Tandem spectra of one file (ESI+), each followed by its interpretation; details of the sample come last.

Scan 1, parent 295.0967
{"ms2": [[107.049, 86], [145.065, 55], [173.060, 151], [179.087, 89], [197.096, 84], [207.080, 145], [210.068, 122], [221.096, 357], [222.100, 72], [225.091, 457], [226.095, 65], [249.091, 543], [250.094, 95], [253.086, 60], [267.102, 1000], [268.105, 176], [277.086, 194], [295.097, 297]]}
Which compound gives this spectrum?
The ion is C18H15O4+. tR 224 s.
Peak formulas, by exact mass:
m/z 107.049 C7H7O+ (loss of C11H8O3)
m/z 145.065 C10H9O+ (loss of C8H6O3)
m/z 173.060 C11H9O2+ (loss of C7H6O2)
m/z 179.087 C14H11+ (loss of C4H4O4)
m/z 197.096 C14H13O+ (loss of C4H2O3)
m/z 207.080 C15H11O+ (loss of C3H4O3)
m/z 210.068 C14H10O2+•
m/z 221.096 C16H13O+ (loss of C2H2O3)
m/z 225.091 C15H13O2+ (loss of C3H2O2)
m/z 249.091 C17H13O2+ (loss of CH2O2)
m/z 253.086 C16H13O3+ (loss of C2H2O)
m/z 267.102 C17H15O3+ (loss of CO)
m/z 277.086 C18H13O3+ (loss of H2O)
m/z 295.097 C18H15O4+ (precursor)

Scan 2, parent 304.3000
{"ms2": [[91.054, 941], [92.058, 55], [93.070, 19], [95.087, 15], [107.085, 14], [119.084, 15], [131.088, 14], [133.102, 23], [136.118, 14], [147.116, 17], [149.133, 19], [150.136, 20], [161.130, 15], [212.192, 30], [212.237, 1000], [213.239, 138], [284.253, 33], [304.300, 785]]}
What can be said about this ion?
Benzododecinium, CCCCCCCCCCCC[N+](C)(C)Cc1ccccc1 or a close isomer (C21H38N, [M]+). Likely class: Benzene and substituted derivatives. tR 371 s.
Peak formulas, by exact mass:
m/z 91.054 C7H7+
m/z 212.237 C14H30N+ (loss of C7H8)
m/z 304.300 C21H38N+ (precursor)
Candidates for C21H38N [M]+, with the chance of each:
Benzododecinium, CCCCCCCCCCCC[N+](C)(C)Cc1ccccc1: 0.95
something else: 0.05

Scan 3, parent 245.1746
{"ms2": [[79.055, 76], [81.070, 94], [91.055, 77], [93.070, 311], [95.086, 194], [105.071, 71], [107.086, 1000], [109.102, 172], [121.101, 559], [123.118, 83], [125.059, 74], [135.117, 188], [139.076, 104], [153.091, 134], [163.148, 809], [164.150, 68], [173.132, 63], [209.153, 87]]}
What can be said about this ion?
Likely formula C13H24O4 ([M+H]+, ion C13H25O4+). Likely class: Prenol lipids. tR 196 s.
Peak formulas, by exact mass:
m/z 81.070 C6H9+ (loss of C7H16O4)
m/z 91.055 C7H7+ (loss of C6H18O4)
m/z 93.070 C7H9+ (loss of C6H16O4)
m/z 95.086 C7H11+ (loss of C6H14O4)
m/z 105.071 C8H9+ (loss of C5H16O4)
m/z 107.086 C8H11+ (loss of C5H14O4)
m/z 109.102 C8H13+ (loss of C5H12O4)
m/z 121.101 C9H13+ (loss of C4H12O4)
m/z 123.118 C9H15+ (loss of C4H10O4)
m/z 125.059 C7H9O2+ (loss of C6H16O2)
m/z 135.117 C10H15+ (loss of C3H10O4)
m/z 163.148 C12H19+ (loss of CH6O4)
m/z 173.132 C13H17+ (loss of H8O4)
m/z 209.153 C13H21O2+ (loss of 2 H2O)

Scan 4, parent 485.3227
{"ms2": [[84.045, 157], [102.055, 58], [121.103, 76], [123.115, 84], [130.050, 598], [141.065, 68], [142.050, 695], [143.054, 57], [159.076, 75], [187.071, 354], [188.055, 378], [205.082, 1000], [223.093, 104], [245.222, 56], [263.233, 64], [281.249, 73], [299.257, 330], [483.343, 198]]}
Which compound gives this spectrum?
Likely formula C25H44N2O7 ([M+H]+, ion C25H45N2O7+). Likely class: Carboxylic acids and derivatives. tR 353 s.
Peak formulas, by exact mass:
m/z 84.045 C4H6NO+
m/z 102.055 C4H8NO2+
m/z 130.050 C5H8NO3+
m/z 141.065 C6H9N2O2+
m/z 142.050 C6H8NO3+
m/z 159.076 C6H11N2O3+
m/z 187.071 C7H11N2O4+
m/z 188.055 C7H10NO5+
m/z 205.082 C7H13N2O5+
m/z 223.093 C7H15N2O6+
m/z 245.222 C13H29N2O2+
m/z 263.233 C13H31N2O3+
m/z 281.249 C18H33O2+
m/z 299.257 C18H35O3+ (loss of C7H10N2O4)

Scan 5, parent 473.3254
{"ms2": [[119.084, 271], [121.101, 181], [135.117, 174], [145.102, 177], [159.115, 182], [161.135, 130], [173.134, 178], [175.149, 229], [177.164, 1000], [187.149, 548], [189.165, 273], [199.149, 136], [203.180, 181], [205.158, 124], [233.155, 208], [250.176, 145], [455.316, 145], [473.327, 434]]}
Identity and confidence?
The ion is C29H45O5+. tR 294 s.
Peak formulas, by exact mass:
m/z 121.101 C9H13+
m/z 135.117 C10H15+
m/z 145.102 C11H13+
m/z 177.164 C13H21+
m/z 187.149 C14H19+
m/z 189.165 C14H21+
m/z 203.180 C15H23+
m/z 233.155 C15H21O2+
m/z 455.316 C29H43O4+ (loss of H2O)
m/z 473.327 C29H45O5+ (precursor)

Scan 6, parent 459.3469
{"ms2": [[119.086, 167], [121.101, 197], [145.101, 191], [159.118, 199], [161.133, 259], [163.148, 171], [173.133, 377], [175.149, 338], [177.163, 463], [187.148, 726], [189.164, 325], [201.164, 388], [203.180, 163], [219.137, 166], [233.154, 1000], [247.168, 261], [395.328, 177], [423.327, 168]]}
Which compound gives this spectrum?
Likely formula C29H46O4 ([M+H]+, ion C29H47O4+). Likely class: Prenol lipids. tR 351 s.
Peak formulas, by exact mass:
m/z 119.086 C9H11+
m/z 121.101 C9H13+
m/z 145.101 C11H13+
m/z 159.118 C12H15+
m/z 161.133 C12H17+
m/z 163.148 C12H19+
m/z 173.133 C13H17+
m/z 175.149 C13H19+
m/z 177.163 C13H21+
m/z 187.148 C14H19+
m/z 189.164 C14H21+
m/z 201.164 C15H21+
m/z 203.180 C15H23+
m/z 219.137 C14H19O2+
m/z 233.154 C15H21O2+
m/z 247.168 C16H23O2+
m/z 423.327 C29H43O2+ (loss of 2 H2O)

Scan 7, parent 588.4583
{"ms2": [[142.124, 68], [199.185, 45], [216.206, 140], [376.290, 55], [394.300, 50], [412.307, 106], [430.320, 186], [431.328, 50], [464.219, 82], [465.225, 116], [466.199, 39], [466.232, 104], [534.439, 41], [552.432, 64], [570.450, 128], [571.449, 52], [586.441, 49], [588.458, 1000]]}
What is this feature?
Not annotated. tR 270 s.

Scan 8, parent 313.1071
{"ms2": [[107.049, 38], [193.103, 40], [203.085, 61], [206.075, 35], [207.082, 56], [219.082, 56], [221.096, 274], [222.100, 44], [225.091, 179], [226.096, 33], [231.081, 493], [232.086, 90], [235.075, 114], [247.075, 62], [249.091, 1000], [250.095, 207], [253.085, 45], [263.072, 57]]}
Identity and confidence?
The ion is C18H17O5+. tR 220 s.
Peak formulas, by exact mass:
m/z 203.085 C16H11+ (loss of C2H6O5)
m/z 207.082 C15H11O+ (loss of C3H6O4)
m/z 221.096 C16H13O+ (loss of C2H4O4)
m/z 225.091 C15H13O2+ (loss of C3H4O3)
m/z 231.081 C17H11O+ (loss of CH6O4)
m/z 235.075 C16H11O2+ (loss of C2H6O3)
m/z 247.075 C17H11O2+ (loss of CH6O3)
m/z 249.091 C17H13O2+ (loss of CH2O2 + H2O)
m/z 253.085 C16H13O3+ (loss of C2H4O2)
m/z 263.072 C17H11O3+ (loss of CH6O2)

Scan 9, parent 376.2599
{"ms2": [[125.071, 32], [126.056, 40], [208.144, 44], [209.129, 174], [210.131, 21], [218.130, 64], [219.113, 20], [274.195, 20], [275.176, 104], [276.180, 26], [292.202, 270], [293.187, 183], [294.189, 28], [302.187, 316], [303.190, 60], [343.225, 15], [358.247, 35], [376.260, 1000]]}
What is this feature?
The ion is C21H34N3O3+. Likely class: Benzene and substituted derivatives. tR 325 s.
Peak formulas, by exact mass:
m/z 125.071 C6H9N2O+
m/z 126.056 C6H8NO2+
m/z 208.144 C11H18N3O+ (loss of C10H16O2)
m/z 209.129 C11H17N2O2+ (loss of C10H17NO)
m/z 218.130 C14H18O2+•
m/z 219.113 C12H15N2O2+ (loss of C9H19NO)
m/z 275.176 C16H23N2O2+ (loss of C5H11NO)
m/z 292.202 C16H26N3O2+ (loss of C5H8O)
m/z 293.187 C16H25N2O3+ (loss of C5H9N)
m/z 302.187 C17H24N3O2+ (loss of C4H10O)
m/z 376.260 C21H34N3O3+ (precursor)

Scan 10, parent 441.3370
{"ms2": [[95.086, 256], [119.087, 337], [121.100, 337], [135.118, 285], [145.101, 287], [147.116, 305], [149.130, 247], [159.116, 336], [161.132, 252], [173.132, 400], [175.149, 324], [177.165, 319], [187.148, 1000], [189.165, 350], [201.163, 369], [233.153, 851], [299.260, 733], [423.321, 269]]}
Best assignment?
The ion is C29H45O3+. tR 352 s.
Peak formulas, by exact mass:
m/z 95.086 C7H11+
m/z 121.100 C9H13+
m/z 135.118 C10H15+
m/z 145.101 C11H13+
m/z 147.116 C11H15+
m/z 159.116 C12H15+
m/z 173.132 C13H17+
m/z 175.149 C13H19+
m/z 177.165 C13H21+
m/z 187.148 C14H19+
m/z 201.163 C15H21+
m/z 233.153 C15H21O2+
m/z 299.260 C18H35O3+ (loss of C11H10)
Candidates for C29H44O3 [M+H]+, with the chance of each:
Akebonic Acid, C=C1CCC2(C(=O)O)CCC3(C)C(=CCC4C5(C)CCC(O)C(C)(C)C5CCC43C)C2C1: 0.12
something else: 0.88

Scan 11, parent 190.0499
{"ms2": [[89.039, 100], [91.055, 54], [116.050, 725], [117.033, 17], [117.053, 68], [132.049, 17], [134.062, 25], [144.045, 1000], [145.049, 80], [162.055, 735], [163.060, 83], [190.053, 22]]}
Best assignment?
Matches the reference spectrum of Kynurenic acid. Formula C10H7NO3, ion [M+H]+, structure O=C(O)c1cc(=O)c2ccccc2[nH]1. tR 207 s.
Peak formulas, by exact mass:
m/z 89.039 C7H5+ (loss of C3H3NO3)
m/z 116.050 C8H6N+ (loss of C2H2O3)
m/z 144.045 C9H6NO+ (loss of CH2O2)
m/z 162.055 C9H8NO2+ (loss of CO)

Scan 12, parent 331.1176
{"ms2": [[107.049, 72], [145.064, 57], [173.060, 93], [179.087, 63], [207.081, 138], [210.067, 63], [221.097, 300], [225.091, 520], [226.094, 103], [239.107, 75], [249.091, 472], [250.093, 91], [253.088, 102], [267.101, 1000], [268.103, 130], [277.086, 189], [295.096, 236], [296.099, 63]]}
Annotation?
Likely formula C18H18O6 ([M+H]+, ion C18H19O6+). tR 226 s.
Peak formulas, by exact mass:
m/z 107.049 C7H7O+
m/z 145.064 C10H9O+ (loss of C8H10O5)
m/z 173.060 C11H9O2+ (loss of C7H10O4)
m/z 207.081 C15H11O+ (loss of C3H8O5)
m/z 221.097 C16H13O+ (loss of C2H6O5)
m/z 225.091 C15H13O2+ (loss of C3H6O4)
m/z 239.107 C16H15O2+ (loss of C2H4O4)
m/z 249.091 C17H13O2+ (loss of CH6O4)
m/z 253.088 C16H13O3+ (loss of C2H6O3)
m/z 267.101 C17H15O3+ (loss of CH2O2 + H2O)
m/z 277.086 C18H13O3+ (loss of 3 H2O)
m/z 295.096 C18H15O4+ (loss of 2 H2O)

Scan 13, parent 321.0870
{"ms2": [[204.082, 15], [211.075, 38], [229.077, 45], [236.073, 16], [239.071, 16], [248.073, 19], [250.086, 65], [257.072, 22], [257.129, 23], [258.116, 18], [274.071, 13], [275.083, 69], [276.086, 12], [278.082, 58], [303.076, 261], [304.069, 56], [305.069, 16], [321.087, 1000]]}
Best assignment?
Likely formula C18H12N2O4 ([M+H]+, ion C18H13N2O4+). tR 222 s.
Peak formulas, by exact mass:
m/z 204.082 C15H10N+ (loss of C3H3NO4)
m/z 211.075 C14H11O2+ (loss of C4H2N2O2)
m/z 229.077 C16H9N2+ (loss of C2H4O4)
m/z 239.071 C15H11O3+ (loss of C3H2N2O)
m/z 250.086 C16H12NO2+ (loss of C2HNO2)
m/z 257.072 C17H9N2O+ (loss of CH2O2 + H2O)
m/z 275.083 C17H11N2O2+ (loss of CH2O2)
m/z 278.082 C17H12NO3+ (loss of HNCO)
m/z 303.076 C18H11N2O3+ (loss of H2O)
m/z 321.087 C18H13N2O4+ (precursor)

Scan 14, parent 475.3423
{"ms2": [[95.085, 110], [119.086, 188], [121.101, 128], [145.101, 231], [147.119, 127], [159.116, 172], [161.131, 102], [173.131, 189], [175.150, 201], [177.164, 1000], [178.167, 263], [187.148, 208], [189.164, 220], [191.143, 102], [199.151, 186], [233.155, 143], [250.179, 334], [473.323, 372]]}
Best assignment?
The ion is C29H47O5+. This ion alone may not settle the call. tR 296 s.
Peak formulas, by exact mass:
m/z 119.086 C9H11+
m/z 121.101 C9H13+
m/z 145.101 C11H13+
m/z 177.164 C13H21+
m/z 187.148 C14H19+
m/z 189.164 C14H21+
m/z 191.143 C13H19O+

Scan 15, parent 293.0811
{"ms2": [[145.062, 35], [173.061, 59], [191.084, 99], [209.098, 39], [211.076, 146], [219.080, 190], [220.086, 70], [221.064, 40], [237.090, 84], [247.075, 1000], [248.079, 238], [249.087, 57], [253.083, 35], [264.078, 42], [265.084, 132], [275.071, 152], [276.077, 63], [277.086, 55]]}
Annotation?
The ion is C18H13O4+. tR 212 s.
Peak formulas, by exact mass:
m/z 173.061 C11H9O2+ (loss of C7H4O2)
m/z 211.076 C14H11O2+ (loss of C4H2O2)
m/z 219.080 C16H11O+ (loss of C2H2O3)
m/z 237.090 C16H13O2+ (loss of C2O2)
m/z 247.075 C17H11O2+ (loss of CH2O2)
m/z 275.071 C18H11O3+ (loss of H2O)
Candidates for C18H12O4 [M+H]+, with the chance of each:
2,3-bis(4-hydroxyphenyl)cyclohexa-2,5-diene-1,4-dione, O=C1C=CC(=O)C(c2ccc(O)cc2)=C1c1ccc(O)cc1: 0.06
4,5,9-trihydroxy-2-methylbenzo[b]fluoren-10-one, Cc1cc(O)c2c(c1)C=C1C(=O)c3c(O)cccc3C(O)=C12: 0.04
something else: 0.90

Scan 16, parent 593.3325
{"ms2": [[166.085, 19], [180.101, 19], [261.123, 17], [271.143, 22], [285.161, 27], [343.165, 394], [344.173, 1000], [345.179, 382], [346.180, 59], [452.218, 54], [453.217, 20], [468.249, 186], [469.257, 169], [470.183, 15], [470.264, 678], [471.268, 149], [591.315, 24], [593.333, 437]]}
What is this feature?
Likely formula C33H44N4O6 ([M+H]+, ion C33H45N4O6+). Likely class: Tetrapyrroles and derivatives. tR 247 s.
Peak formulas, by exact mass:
m/z 343.165 C19H23N2O4+
m/z 344.173 C19H24N2O4+•
m/z 452.218 C25H30N3O5+ (loss of C8H15NO)
m/z 468.249 C26H34N3O5+ (loss of C7H11NO)
m/z 470.264 C26H36N3O5+ (loss of C7H9NO)
m/z 593.333 C33H45N4O6+ (precursor)
Candidates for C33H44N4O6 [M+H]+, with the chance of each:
Urobilinogen, CCC1=C(C)C(Cc2[nH]c(Cc3[nH]c(CC4NC(=O)C(C)=C4CC)c(C)c3CCC(=O)O)c(CCC(=O)O)c2C)NC1=O: 0.49
CCC1=C(C)C(Cc2[nH]c(Cc3[nH]c(CC4NC(=O)C(CC)=C4C)c(C)c3CCC(=O)O)c(CCC(=O)O)c2C)NC1=O: 0.03
CCC=C(C)C(Cc1[nH]c(C=C2N=C(CC3NC(=O)C(C)=C3CC)C(C)=C2CCC(=O)O)c(CCC(=O)O)c1C)NC=O: 0.03
something else: 0.45

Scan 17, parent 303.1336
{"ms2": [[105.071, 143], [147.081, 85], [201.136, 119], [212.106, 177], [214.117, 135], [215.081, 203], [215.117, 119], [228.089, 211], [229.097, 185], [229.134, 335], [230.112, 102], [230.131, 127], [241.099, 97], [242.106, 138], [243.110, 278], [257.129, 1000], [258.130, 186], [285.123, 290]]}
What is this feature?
Best ion formula, uncertain: C16H19N2O4+. tR 235 s.
Peak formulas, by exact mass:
m/z 105.071 C8H9+ (loss of C8H10N2O4)
m/z 147.081 C10H11O+ (loss of C6H8N2O3)
m/z 212.106 C14H14NO+ (loss of C2H5NO3)
m/z 215.081 C12H11N2O2+ (loss of C4H8O2)
m/z 228.089 C13H12N2O2+•
m/z 229.097 C13H13N2O2+ (loss of C3H6O2)
m/z 229.134 C14H17N2O+ (loss of C2H2O3)
m/z 230.131 C15H18O2+•
m/z 242.106 C14H14N2O2+•
m/z 257.129 C15H17N2O2+ (loss of CH2O2)
m/z 285.123 C16H17N2O3+ (loss of H2O)

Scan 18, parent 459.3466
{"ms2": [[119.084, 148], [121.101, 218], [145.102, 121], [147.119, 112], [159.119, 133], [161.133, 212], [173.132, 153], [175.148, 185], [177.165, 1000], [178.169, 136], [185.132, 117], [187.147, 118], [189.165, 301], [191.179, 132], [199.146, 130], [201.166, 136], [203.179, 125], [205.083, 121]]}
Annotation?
Likely formula C29H46O4 ([M+H]+, ion C29H47O4+). tR 330 s.
Peak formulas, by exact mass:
m/z 121.101 C9H13+
m/z 145.102 C11H13+
m/z 161.133 C12H17+
m/z 173.132 C13H17+
m/z 175.148 C13H19+
m/z 177.165 C13H21+
m/z 185.132 C14H17+
m/z 189.165 C14H21+
m/z 191.179 C14H23+
m/z 203.179 C15H23+

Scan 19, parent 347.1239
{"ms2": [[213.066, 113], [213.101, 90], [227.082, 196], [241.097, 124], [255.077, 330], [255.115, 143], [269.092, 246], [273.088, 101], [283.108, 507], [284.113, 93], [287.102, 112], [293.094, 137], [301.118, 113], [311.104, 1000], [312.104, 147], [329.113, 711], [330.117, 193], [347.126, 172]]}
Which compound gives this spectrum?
Likely formula C17H18N2O6 ([M+H]+, ion C17H19N2O6+). tR 210 s.
Peak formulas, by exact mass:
m/z 213.066 C12H9N2O2+ (loss of C5H10O4)
m/z 227.082 C13H11N2O2+ (loss of C4H8O4)
m/z 241.097 C14H13N2O2+ (loss of C3H6O4)
m/z 255.077 C14H11N2O3+ (loss of C3H8O3)
m/z 269.092 C15H13N2O3+ (loss of C2H6O3)
m/z 273.088 C14H13N2O4+ (loss of C3H6O2)
m/z 283.108 C16H15N2O3+ (loss of CH2O2 + H2O)
m/z 287.102 C15H15N2O4+ (loss of C2H4O2)
m/z 293.094 C17H13N2O3+ (loss of 3 H2O)
m/z 301.118 C16H17N2O4+ (loss of CH2O2)
m/z 311.104 C17H15N2O4+ (loss of 2 H2O)
m/z 329.113 C17H17N2O5+ (loss of H2O)
m/z 347.126 C17H19N2O6+ (precursor)
Candidates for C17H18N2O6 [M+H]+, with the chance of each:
O=Cc1cc(CCC(=O)O)c(Cc2[nH]c(C=O)cc2CCC(=O)O)[nH]1: 0.20
something else: 0.80

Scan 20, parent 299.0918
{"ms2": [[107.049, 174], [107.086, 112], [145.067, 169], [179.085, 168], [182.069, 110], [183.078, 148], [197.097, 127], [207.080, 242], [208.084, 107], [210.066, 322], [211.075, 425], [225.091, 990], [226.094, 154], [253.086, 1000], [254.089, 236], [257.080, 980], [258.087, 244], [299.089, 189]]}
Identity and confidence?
The ion is C17H15O5+. tR 214 s.
Peak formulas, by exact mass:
m/z 107.049 C7H7O+ (loss of C10H8O4)
m/z 179.085 C14H11+ (loss of C3H4O5)
m/z 197.097 C14H13O+ (loss of C3H2O4)
m/z 207.080 C15H11O+ (loss of C2H4O4)
m/z 211.075 C14H11O2+ (loss of C3H4O3)
m/z 225.091 C15H13O2+ (loss of C2H2O3)
m/z 253.086 C16H13O3+ (loss of CH2O2)
m/z 257.080 C15H13O4+ (loss of C2H2O)
m/z 299.089 C17H15O5+ (precursor)

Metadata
Source: Ceratotherium simum simum
Acquired on: maXis
Study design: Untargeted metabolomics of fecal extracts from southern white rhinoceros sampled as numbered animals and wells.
Run details: extract: methanol; method: C18 RP-UHPLC, positive mode, Bruker maXis Impact; material: feces
Data set: SD Zoo - TheWilds - Maxis
Accession: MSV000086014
